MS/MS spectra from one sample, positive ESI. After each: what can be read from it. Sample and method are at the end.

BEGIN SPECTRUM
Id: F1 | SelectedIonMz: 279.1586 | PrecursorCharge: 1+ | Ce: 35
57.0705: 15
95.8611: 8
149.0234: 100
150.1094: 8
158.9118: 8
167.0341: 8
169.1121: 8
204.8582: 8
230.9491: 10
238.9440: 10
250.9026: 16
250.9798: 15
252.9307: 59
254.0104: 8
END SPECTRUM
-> C16H23O4+; most likely C16H22O4 as [M+H]+. No structure assigned. RT 962 s.
Chance of each structure for C16H22O4 [M+H]+: 30% Dibutyl phthalate, CCCCOC(=O)c1ccccc1C(=O)OCCCC; 8% Diisobutyl phthalate, CC(C)COC(=O)c1ccccc1C(=O)OCC(C)C; 62% not listed
Annotated peaks: 167.0341 C8H7O4+; 149.0234 C8H5O3+; 57.0705 C4H9+

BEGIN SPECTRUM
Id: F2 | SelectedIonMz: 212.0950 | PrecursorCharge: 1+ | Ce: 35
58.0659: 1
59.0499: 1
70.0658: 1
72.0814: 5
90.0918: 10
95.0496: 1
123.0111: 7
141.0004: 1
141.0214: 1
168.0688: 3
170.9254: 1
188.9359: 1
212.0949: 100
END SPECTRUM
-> Ion formula C7H18NO4S+; adduct and structure open. Class: Organic sulfonic acids and derivatives. RT 980 s.
Chance of each structure for C7H17NO4S [M+H]+: 30% C[N+](C)(CCO)CCCS(=O)(=O)[O-]; 70% not listed
Annotated peaks: 212.0949 precursor; 168.0688 C5H14NO3S+ (loss of C2H4O); 141.0214 C3H9O4S+ (loss of C4H9N); 123.0111 C3H7O3S+ (loss of C4H11NO); 95.0496 C6H7O+; 90.0918 C4H12NO+; 72.0814 C4H10N+; 70.0658 C4H8N+; 59.0499 C3H7O+; 58.0659 C3H8N+

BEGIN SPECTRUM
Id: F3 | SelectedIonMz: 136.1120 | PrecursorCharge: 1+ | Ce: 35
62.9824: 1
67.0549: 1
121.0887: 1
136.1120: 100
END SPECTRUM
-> Ion formula C9H14N+; adduct and structure open. RT 988 s.
Annotated peaks: 136.1120 precursor; 121.0887 C8H11N+•; 67.0549 C5H7+ (loss of C4H7N)

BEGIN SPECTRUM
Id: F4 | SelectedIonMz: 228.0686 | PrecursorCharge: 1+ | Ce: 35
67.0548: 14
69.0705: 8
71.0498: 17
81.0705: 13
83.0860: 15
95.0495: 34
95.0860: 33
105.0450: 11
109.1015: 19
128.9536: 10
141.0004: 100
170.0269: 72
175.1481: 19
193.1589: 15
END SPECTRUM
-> C10H14NO3S+; most likely C10H13NO3S as [M+H]+. No structure assigned. Class: Benzene and substituted derivatives. RT 1017 s.
Chance of each structure for C10H13NO3S [M+H]+: 16% N-(3-oxobutyl)benzenesulfonamide, CC(=O)CCNS(=O)(=O)c1ccccc1; 84% not listed
Annotated peaks: 170.0269 C7H8NO2S+ (loss of C3H6O); 141.0004 C6H5O2S+ (loss of C4H9NO); 109.1015 C8H13+; 95.0860 C7H11+; 95.0495 C6H7O+; 83.0860 C6H11+; 81.0705 C6H9+; 71.0498 C4H7O+; 69.0705 C5H9+; 67.0548 C5H7+

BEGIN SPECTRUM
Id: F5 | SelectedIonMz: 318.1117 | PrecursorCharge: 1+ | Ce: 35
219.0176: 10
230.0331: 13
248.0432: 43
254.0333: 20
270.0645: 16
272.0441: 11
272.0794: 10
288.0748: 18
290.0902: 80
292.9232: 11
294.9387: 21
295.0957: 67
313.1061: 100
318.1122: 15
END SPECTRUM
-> Unknown. RT 1054 s.

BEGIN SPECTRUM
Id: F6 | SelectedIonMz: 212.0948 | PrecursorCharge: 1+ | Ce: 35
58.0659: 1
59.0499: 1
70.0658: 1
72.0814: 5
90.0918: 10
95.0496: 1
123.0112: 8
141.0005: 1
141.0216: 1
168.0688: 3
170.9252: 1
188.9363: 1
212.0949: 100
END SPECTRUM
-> Ion formula C7H18NO4S+; adduct and structure open. RT 1054 s.
Chance of each structure for C7H17NO4S [M+H]+: 30% C[N+](C)(CCO)CCCS(=O)(=O)[O-]; 70% not listed
Annotated peaks: 212.0949 precursor; 168.0688 C5H14NO3S+ (loss of C2H4O); 141.0216 C3H9O4S+ (loss of C4H9N); 123.0112 C3H7O3S+ (loss of C4H11NO); 95.0496 C6H7O+; 90.0918 C4H12NO+; 72.0814 C4H10N+; 70.0658 C4H8N+; 59.0499 C3H7O+; 58.0659 C3H8N+

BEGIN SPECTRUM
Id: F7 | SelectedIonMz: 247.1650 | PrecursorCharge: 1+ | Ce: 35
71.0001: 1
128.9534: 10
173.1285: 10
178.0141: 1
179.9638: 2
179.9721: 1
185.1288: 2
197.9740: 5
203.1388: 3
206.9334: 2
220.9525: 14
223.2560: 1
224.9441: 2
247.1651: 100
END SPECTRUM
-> Unassigned. RT 1119 s.

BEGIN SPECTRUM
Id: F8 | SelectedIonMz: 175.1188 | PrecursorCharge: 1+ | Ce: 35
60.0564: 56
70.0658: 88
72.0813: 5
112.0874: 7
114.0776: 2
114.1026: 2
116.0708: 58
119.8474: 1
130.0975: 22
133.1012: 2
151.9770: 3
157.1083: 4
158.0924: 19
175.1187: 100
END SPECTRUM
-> C6H14N4O2, seen as [M+H]+. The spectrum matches Arginine, N=C(N)NCCCC(N)C(=O)O (MSI level 2). No standard was run, so an isomer is possible. RT 1169 s.
Annotated peaks: 175.1187 precursor; 158.0924 C6H12N3O2+ (loss of NH3); 157.1083 C6H13N4O+ (loss of H2O); 130.0975 C5H12N3O+ (loss of CH3NO); 116.0708 C5H10NO2+ from *CCCC(N)C(=O)O; 114.1026 C5H12N3+ (loss of CH3NO2); 112.0874 C5H10N3+ (loss of CH5NO2); 72.0813 C4H10N+; 70.0658 C4H8N+

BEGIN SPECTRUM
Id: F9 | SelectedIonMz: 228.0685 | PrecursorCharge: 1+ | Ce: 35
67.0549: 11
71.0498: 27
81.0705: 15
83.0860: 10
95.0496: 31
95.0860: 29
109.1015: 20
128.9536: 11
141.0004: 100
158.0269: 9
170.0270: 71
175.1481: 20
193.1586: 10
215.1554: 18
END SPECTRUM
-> C10H14NO3S+; most likely C10H13NO3S as [M+H]+. No structure assigned. RT 1220 s.
Chance of each structure for C10H13NO3S [M+H]+: 16% N-(3-oxobutyl)benzenesulfonamide, CC(=O)CCNS(=O)(=O)c1ccccc1; 84% not listed
Annotated peaks: 170.0270 C7H8NO2S+ (loss of C3H6O); 158.0269 C6H8NO2S+ (loss of C4H6O); 141.0004 C6H5O2S+ (loss of C4H9NO); 109.1015 C8H13+; 95.0860 C7H11+; 95.0496 C6H7O+; 83.0860 C6H11+; 81.0705 C6H9+; 71.0498 C4H7O+; 67.0549 C5H7+

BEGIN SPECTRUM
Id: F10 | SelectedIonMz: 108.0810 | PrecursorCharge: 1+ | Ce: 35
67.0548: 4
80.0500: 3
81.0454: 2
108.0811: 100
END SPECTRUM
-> Ion formula C7H10N+; adduct and structure open. RT 1228 s.
Annotated peaks: 108.0811 precursor; 80.0500 C5H6N+ (loss of C2H4); 67.0548 C5H7+ (loss of C2H3N)

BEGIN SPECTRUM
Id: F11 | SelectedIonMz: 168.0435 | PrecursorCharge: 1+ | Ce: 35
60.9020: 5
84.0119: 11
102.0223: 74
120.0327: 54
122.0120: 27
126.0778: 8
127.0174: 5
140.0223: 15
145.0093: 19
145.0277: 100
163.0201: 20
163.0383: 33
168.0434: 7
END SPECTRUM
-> No annotation. RT 1233 s.

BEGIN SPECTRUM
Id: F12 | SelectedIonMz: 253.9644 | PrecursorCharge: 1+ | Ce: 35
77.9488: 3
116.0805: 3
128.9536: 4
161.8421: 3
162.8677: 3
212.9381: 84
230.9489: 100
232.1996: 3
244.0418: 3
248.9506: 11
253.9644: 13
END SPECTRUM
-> No annotation. RT 1244 s.

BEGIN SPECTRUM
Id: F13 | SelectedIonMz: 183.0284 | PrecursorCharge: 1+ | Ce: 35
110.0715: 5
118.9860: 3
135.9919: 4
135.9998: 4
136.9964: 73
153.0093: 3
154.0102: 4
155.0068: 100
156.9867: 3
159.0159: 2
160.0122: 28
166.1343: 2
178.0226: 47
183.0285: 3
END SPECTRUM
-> Unassigned. RT 1268 s.

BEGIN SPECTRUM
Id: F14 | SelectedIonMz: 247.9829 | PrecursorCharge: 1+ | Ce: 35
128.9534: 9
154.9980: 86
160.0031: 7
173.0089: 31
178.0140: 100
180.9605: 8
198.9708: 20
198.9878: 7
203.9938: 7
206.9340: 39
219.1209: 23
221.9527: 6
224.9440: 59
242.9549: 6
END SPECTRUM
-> No annotation. RT 1268 s.

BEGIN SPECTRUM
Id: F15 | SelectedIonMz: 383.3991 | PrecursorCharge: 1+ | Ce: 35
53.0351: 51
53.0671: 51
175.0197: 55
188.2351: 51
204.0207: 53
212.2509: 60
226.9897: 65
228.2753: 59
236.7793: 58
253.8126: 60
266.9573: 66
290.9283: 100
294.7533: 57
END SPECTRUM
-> Unknown. RT 1306 s.

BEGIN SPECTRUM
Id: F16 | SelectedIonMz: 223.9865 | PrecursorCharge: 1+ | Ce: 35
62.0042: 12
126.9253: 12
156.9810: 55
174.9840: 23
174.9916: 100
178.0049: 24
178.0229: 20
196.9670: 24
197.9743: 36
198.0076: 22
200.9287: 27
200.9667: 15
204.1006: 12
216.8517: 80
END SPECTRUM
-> No confident match or formula. RT 1318 s.

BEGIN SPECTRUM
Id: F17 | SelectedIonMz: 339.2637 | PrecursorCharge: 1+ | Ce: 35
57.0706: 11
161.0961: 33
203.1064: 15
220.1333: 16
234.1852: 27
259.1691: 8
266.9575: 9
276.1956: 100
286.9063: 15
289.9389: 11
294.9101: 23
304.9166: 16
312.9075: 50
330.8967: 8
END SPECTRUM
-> Unknown. RT 1330 s.

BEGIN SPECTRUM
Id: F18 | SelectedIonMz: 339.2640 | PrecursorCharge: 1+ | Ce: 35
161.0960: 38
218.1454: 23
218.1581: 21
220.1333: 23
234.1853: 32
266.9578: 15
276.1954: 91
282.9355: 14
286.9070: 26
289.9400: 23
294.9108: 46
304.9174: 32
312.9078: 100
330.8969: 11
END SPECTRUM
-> Not annotated. RT 1363 s.

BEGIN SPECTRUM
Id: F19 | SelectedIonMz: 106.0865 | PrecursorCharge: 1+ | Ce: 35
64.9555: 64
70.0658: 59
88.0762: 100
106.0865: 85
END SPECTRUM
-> C4H11NO2, seen as [M+H]+; assigned to Diethanolamine, OCCNCCO. RT 1406 s.
Chance of each structure for C4H11NO2 [M+H]+: 96% Diethanolamine, OCCNCCO; 4% not listed
Annotated peaks: 106.0865 precursor; 88.0762 C4H10NO+ (loss of H2O); 70.0658 C4H8N+ (loss of 2 H2O)

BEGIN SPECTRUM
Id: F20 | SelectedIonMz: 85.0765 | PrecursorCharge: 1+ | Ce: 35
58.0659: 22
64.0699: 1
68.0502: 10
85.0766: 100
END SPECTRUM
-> Ion formula C4H9N2+; adduct and structure open. RT 1486 s.
Annotated peaks: 85.0766 precursor; 68.0502 C4H6N+ (loss of NH3); 58.0659 C3H8N+ (loss of HCN)

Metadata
Acquired on: Q Exactive
This injection: dose: 90 nM; treatment: 13C7,15N-labelled homarine; time: 6 hours; method: HILIC positive mode DDA; setting: Puget Sound seawater, 8 m depth, summer; material: marine particulate matter on filter; latitude and longitude as deposited: 48.15 N, 123.01 W
Dataset: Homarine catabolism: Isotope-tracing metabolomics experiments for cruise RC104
